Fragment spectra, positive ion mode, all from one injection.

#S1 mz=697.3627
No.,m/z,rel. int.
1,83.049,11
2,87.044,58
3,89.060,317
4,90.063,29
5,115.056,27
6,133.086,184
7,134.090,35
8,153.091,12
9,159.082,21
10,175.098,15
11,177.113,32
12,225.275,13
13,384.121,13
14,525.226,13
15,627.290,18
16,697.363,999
C30H58NaO16+; most likely C30H58O16 as [M+Na]+. No structure assigned. This ion alone may not settle the call. Elutes at 282 s.
Peaks: m/z 697.363 precursor; m/z 177.113 C8H17O4+; m/z 133.086 C6H13O3+; m/z 89.060 C4H9O2+; m/z 87.044 C4H7O2+

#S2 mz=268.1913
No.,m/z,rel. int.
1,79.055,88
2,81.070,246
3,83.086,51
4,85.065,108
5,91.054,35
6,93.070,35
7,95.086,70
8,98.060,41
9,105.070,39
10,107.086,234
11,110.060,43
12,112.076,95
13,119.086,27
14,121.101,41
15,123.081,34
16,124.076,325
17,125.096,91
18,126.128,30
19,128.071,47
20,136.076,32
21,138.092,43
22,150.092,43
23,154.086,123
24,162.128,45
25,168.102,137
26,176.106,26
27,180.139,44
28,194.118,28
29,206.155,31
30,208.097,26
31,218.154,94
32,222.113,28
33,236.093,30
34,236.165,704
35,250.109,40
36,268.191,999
The ion is C15H26NO3+. Elutes at 281 s.
Peaks: m/z 268.191 precursor; m/z 236.165 C14H22NO2+; m/z 218.154 C14H20NO+; m/z 206.155 C13H20NO+; m/z 180.139 C11H18NO+; m/z 168.102 C9H14NO2+; m/z 162.128 C11H16N+; m/z 154.086 C8H12NO2+; m/z 150.092 C9H12NO+; m/z 138.092 C8H12NO+; m/z 136.076 C8H10NO+; m/z 128.071 C6H10NO2+; m/z 126.128 C8H16N+; m/z 125.096 C8H13O+; m/z 124.076 C7H10NO+; m/z 123.081 C8H11O+; m/z 121.101 C9H13+; m/z 112.076 C6H10NO+; m/z 110.060 C6H8NO+; m/z 107.086 C8H11+; m/z 105.070 C8H9+; m/z 98.060 C5H8NO+; m/z 95.086 C7H11+; m/z 93.070 C7H9+; m/z 91.054 C7H7+; m/z 85.065 C5H9O+; m/z 83.086 C6H11+; m/z 81.070 C6H9+; m/z 79.055 C6H7+

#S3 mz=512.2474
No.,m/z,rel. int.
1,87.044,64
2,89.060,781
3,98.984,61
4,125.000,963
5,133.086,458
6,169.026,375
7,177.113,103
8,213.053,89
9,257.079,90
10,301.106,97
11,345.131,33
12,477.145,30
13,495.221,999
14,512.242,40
C18H43NO13P+; most likely C18H39O13P as [M+NH4]+. No structure assigned. Likely class: Organic phosphoric acids and derivatives. Elutes at 189 s.
Peaks: m/z 512.242 precursor; m/z 495.221 C18H40O13P+; m/z 257.079 C8H18O7P+; m/z 213.053 C6H14O6P+; m/z 177.113 C8H17O4+; m/z 169.026 C4H10O5P+; m/z 133.086 C6H13O3+; m/z 125.000 C2H6O4P+; m/z 98.984 H4O4P+; m/z 89.060 C4H9O2+; m/z 87.044 C4H7O2+
Ranked candidates for C18H39O13P [M+NH4]+: O=P(O)(O)OCCOCCOCCOCCOCCOCCOCCOCCOCCO (in silico): 0.22; something else: 0.78

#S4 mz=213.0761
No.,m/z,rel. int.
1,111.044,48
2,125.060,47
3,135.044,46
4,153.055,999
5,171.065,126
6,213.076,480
C10H13O5+; most likely C10H12O5 as [M+H]+. No structure assigned. Elutes at 208 s.
Peaks: m/z 213.076 precursor; m/z 171.065 C8H11O4+; m/z 153.055 C8H9O3+; m/z 135.044 C8H7O2+; m/z 125.060 C7H9O2+; m/z 111.044 C6H7O2+
Ranked candidates for C10H12O5 [M+H]+: Asperlin, CC(=O)OC1C=CC(=O)OC1C1OC1C: 0.36; (5-oxo-4,10-dioxatricyclo[5.2.1.02,6]decan-8-yl) acetate, CC(=O)OC1CC2OC1C1C(=O)OCC21: 0.04; CC(=O)OC1CC2OC(=O)CC2C1C=O: 0.03; something else: 0.57

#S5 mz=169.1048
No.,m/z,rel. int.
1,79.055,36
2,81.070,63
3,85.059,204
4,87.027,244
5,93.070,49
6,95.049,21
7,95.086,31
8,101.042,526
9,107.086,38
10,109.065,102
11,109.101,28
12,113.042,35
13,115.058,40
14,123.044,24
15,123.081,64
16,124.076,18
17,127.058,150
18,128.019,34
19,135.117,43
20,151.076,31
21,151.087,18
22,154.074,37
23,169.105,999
The ion is C10H17S+. Elutes at 85 s.
Peaks: m/z 169.105 precursor; m/z 135.117 C10H15+; m/z 127.058 C7H11S+; m/z 115.058 C6H11S+; m/z 113.042 C6H9S+; m/z 109.101 C8H13+; m/z 107.086 C8H11+; m/z 101.042 C5H9S+; m/z 95.086 C7H11+; m/z 93.070 C7H9+; m/z 87.027 C4H7S+; m/z 81.070 C6H9+; m/z 79.055 C6H7+

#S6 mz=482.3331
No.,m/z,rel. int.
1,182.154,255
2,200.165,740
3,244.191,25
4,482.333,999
The ion is C23H48NO9+. Elutes at 292 s.
Peaks: m/z 482.333 precursor; m/z 200.165 C11H22NO2+; m/z 182.154 C11H20NO+

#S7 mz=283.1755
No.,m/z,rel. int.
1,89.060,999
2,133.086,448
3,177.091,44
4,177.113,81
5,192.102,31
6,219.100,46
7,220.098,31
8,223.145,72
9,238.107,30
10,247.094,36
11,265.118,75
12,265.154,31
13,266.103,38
The ion is C12H27O7+. Likely class: Organooxygen compounds. May be an in-source fragment. Elutes at 196 s.
Peaks: m/z 177.113 C8H17O4+; m/z 133.086 C6H13O3+; m/z 89.060 C4H9O2+

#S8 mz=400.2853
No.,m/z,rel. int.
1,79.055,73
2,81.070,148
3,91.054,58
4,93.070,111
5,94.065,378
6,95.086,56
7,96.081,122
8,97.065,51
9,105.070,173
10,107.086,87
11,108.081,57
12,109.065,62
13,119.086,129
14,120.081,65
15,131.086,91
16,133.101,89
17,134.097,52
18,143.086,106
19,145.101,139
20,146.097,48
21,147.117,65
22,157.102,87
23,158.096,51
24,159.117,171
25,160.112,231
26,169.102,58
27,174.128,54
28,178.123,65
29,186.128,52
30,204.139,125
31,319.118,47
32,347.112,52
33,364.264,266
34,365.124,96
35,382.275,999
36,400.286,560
C25H38NO3+; most likely C25H37NO3 as [M+H]+. No structure assigned. Elutes at 254 s.
Peaks: m/z 400.286 precursor; m/z 382.275 C25H36NO2+; m/z 364.264 C25H34NO+; m/z 204.139 C13H18NO+; m/z 186.128 C13H16N+; m/z 178.123 C11H16NO+; m/z 174.128 C12H16N+; m/z 169.102 C13H13+; m/z 160.112 C11H14N+; m/z 159.117 C12H15+; m/z 158.096 C11H12N+; m/z 157.102 C12H13+; m/z 147.117 C11H15+; m/z 146.097 C10H12N+; m/z 145.101 C11H13+; m/z 143.086 C11H11+; m/z 134.097 C9H12N+; m/z 133.101 C10H13+; m/z 131.086 C10H11+; m/z 120.081 C8H10N+; m/z 119.086 C9H11+; m/z 109.065 C7H9O+; m/z 108.081 C7H10N+; m/z 107.086 C8H11+; m/z 105.070 C8H9+; m/z 97.065 C6H9O+; m/z 96.081 C6H10N+; m/z 95.086 C7H11+; m/z 94.065 C6H8N+; m/z 93.070 C7H9+; m/z 91.054 C7H7+; m/z 81.070 C6H9+; m/z 79.055 C6H7+

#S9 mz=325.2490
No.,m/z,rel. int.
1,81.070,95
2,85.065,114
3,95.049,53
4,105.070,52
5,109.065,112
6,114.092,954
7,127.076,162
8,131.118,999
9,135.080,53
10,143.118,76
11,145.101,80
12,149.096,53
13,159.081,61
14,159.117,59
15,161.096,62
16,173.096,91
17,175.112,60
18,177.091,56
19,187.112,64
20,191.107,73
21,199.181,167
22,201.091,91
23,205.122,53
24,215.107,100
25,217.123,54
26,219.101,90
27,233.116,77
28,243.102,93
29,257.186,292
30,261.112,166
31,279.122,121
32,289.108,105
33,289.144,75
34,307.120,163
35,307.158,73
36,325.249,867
The ion is C18H33N2O3+. Elutes at 261 s.
Peaks: m/z 325.249 precursor; m/z 257.186 C13H25N2O3+; m/z 199.181 C11H23N2O+; m/z 177.091 C11H13O2+; m/z 175.112 C12H15O+; m/z 173.096 C12H13O+; m/z 161.096 C11H13O+; m/z 159.117 C12H15+; m/z 159.081 C11H11O+; m/z 149.096 C10H13O+; m/z 145.101 C11H13+; m/z 143.118 C7H15N2O+; m/z 135.080 C9H11O+; m/z 131.118 C6H15N2O+; m/z 127.076 C7H11O2+; m/z 114.092 C6H12NO+; m/z 109.065 C7H9O+; m/z 105.070 C8H9+; m/z 95.049 C6H7O+; m/z 85.065 C5H9O+; m/z 81.070 C6H9+

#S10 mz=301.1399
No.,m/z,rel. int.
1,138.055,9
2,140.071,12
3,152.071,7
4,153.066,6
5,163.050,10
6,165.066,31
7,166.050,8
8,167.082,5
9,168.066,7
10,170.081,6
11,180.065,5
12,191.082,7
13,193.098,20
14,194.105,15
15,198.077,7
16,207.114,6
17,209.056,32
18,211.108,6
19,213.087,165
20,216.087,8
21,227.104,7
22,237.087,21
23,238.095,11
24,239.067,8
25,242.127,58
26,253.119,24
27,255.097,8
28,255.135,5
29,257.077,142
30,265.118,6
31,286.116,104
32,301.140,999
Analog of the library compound (CCC=NC1=C(OC)C(=NCC(=O)O)CC(O)(CO)C1); mass difference +15.9949, +O. Formula C13H20N2O6, [M+H]+. Treat the relationship as a lead only. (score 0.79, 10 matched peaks). Elutes at 56 s.
Peaks: m/z 301.140 precursor; m/z 286.116 C12H18N2O6+•; m/z 257.077 C10H13N2O6+; m/z 255.135 C12H19N2O4+; m/z 242.127 C11H18N2O4+•; m/z 227.104 C10H15N2O4+; m/z 213.087 C9H13N2O4+; m/z 211.108 C10H15N2O3+; m/z 193.098 C10H13N2O2+; m/z 138.055 C7H8NO2+

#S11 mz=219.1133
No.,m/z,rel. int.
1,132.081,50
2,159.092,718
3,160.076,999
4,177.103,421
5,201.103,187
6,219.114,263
C12H15N2O2+; most likely C12H14N2O2 as [M+H]+. No structure assigned. Likely class: Indoles and derivatives. Elutes at 236 s.
Peaks: m/z 219.114 precursor; m/z 201.103 C12H13N2O+; m/z 177.103 C10H13N2O+; m/z 160.076 C10H10NO+; m/z 159.092 C10H11N2+; m/z 132.081 C9H10N+
Ranked candidates for C12H14N2O2 [M+H]+: N-Acetylserotonin, CC(=O)NCCc1c[nH]c2ccc(O)cc12: 0.11; 3a-acetoxyl-1,2,3,3a,8,8a-hexahydropyrrolo-[2,3-b]indol, CC(=O)OC12CCNC1Nc1ccccc12: 0.03; something else: 0.86

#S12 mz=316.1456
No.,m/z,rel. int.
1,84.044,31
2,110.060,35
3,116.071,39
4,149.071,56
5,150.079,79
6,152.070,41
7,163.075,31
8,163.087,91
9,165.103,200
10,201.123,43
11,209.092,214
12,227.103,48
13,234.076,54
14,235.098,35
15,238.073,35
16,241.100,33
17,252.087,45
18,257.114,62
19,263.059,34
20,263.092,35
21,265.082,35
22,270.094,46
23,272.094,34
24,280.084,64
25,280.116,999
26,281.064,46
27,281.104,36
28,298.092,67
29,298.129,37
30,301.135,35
No confident match or formula. Elutes at 84 s.

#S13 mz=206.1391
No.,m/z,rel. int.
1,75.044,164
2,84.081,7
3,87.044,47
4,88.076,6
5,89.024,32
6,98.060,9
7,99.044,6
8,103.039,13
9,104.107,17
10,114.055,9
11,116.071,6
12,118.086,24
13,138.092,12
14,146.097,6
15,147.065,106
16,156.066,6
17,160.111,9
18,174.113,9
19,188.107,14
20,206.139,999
The ion is C9H20NO4+. Elutes at 60 s.
Peaks: m/z 206.139 precursor; m/z 174.113 C8H16NO3+; m/z 147.065 C6H11O4+; m/z 138.092 C8H12NO+; m/z 118.086 C5H12NO2+; m/z 104.107 C5H14NO+; m/z 103.039 C4H7O3+; m/z 98.060 C5H8NO+; m/z 89.024 C3H5O3+; m/z 87.044 C4H7O2+; m/z 84.081 C5H10N+; m/z 75.044 C3H7O2+

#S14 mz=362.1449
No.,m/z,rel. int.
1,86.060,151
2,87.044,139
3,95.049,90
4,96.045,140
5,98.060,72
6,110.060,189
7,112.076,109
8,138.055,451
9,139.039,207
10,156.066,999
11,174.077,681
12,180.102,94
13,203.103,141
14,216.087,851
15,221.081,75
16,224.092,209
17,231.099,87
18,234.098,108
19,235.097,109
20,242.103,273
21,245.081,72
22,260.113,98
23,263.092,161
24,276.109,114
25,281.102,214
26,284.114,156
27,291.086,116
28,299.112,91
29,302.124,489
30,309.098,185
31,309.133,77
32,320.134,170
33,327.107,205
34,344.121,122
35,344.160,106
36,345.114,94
The ion is C15H24NO9+. Elutes at 167 s.
Peaks: m/z 327.107 C15H19O8+; m/z 320.134 C13H22NO8+; m/z 309.098 C15H17O7+; m/z 302.124 C13H20NO7+; m/z 291.086 C15H15O6+; m/z 284.114 C13H18NO6+; m/z 281.102 C14H17O6+; m/z 263.092 C14H15O5+; m/z 260.113 C11H18NO6+; m/z 245.081 C14H13O4+; m/z 242.103 C11H16NO5+; m/z 235.097 C13H15O4+; m/z 234.098 C9H16NO6+; m/z 224.092 C11H14NO4+; m/z 221.081 C12H13O4+; m/z 216.087 C9H14NO5+; m/z 180.102 C10H14NO2+; m/z 174.077 C7H12NO4+; m/z 156.066 C7H10NO3+; m/z 139.039 C7H7O3+; m/z 138.055 C7H8NO2+; m/z 112.076 C6H10NO+; m/z 110.060 C6H8NO+; m/z 98.060 C5H8NO+; m/z 96.045 C5H6NO+; m/z 95.049 C6H7O+; m/z 87.044 C4H7O2+; m/z 86.060 C4H8NO+

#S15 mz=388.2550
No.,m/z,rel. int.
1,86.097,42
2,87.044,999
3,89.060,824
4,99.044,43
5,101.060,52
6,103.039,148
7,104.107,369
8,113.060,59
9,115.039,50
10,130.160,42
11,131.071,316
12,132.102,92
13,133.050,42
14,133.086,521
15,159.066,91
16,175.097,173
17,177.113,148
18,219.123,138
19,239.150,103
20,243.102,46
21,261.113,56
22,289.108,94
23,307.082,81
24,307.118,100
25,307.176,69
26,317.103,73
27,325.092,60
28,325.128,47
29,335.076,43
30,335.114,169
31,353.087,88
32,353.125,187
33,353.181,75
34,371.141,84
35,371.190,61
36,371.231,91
The ion is C16H38NO9+. Likely class: Organooxygen compounds. Elutes at 182 s.
Peaks: m/z 307.176 C14H27O7+; m/z 239.150 C10H23O6+; m/z 177.113 C8H17O4+; m/z 175.097 C8H15O4+; m/z 159.066 C7H11O4+; m/z 133.086 C6H13O3+; m/z 133.050 C5H9O4+; m/z 131.071 C6H11O3+; m/z 115.039 C5H7O3+; m/z 113.060 C6H9O2+; m/z 103.039 C4H7O3+; m/z 101.060 C5H9O2+; m/z 99.044 C5H7O2+; m/z 89.060 C4H9O2+; m/z 87.044 C4H7O2+

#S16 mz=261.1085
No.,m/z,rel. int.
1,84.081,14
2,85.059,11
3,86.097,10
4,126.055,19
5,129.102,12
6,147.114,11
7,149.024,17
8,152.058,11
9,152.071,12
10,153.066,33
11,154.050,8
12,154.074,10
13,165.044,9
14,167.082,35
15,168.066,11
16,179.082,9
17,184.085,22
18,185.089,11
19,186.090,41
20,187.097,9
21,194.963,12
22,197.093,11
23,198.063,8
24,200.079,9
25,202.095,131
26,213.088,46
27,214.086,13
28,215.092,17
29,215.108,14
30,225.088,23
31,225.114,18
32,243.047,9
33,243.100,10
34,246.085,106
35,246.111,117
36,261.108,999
C10H17N2O6+; most likely C10H16N2O6 as [M+H]+. No structure assigned. Likely class: Carboxylic acids and derivatives. Elutes at 52 s.
Peaks: m/z 261.108 precursor; m/z 246.085 C9H14N2O6+•; m/z 225.088 C10H13N2O4+; m/z 213.088 C9H13N2O4+; m/z 197.093 C9H13N2O3+; m/z 187.097 C9H15O4+; m/z 184.085 C8H12N2O3+•; m/z 179.082 C9H11N2O2+; m/z 168.066 C8H10NO3+; m/z 167.082 C8H11N2O2+; m/z 154.050 C7H8NO3+; m/z 153.066 C7H9N2O2+; m/z 152.071 C8H10NO2+; m/z 149.024 C8H5O3+; m/z 147.114 C6H15N2O2+; m/z 129.102 C6H13N2O+; m/z 126.055 C6H8NO2+; m/z 86.097 C5H12N+; m/z 84.081 C5H10N+

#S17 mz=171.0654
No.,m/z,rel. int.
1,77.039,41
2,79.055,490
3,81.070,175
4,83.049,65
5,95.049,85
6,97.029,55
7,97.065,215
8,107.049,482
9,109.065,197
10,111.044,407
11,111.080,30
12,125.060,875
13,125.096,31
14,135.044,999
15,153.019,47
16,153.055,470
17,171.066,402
C8H11O4+; most likely C8H10O4 as [M+H]+. No structure assigned. Elutes at 163 s.
Peaks: m/z 171.066 precursor; m/z 153.055 C8H9O3+; m/z 135.044 C8H7O2+; m/z 125.060 C7H9O2+; m/z 111.044 C6H7O2+; m/z 109.065 C7H9O+; m/z 107.049 C7H7O+; m/z 97.065 C6H9O+; m/z 97.029 C5H5O2+; m/z 95.049 C6H7O+; m/z 83.049 C5H7O+; m/z 81.070 C6H9+; m/z 79.055 C6H7+; m/z 77.039 C6H5+

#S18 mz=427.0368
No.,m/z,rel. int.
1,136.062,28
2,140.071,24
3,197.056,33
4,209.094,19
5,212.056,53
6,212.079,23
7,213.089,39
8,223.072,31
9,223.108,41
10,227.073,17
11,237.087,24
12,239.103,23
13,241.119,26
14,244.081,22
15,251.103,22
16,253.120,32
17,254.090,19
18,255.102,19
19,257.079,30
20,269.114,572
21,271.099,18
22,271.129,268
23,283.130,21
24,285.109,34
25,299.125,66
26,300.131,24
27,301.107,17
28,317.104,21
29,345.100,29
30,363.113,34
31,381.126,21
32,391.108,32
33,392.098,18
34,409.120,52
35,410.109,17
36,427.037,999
No annotation. Elutes at 131 s.

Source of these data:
Source given for the study: environmental samples
Acquired on: Q Exactive
Material: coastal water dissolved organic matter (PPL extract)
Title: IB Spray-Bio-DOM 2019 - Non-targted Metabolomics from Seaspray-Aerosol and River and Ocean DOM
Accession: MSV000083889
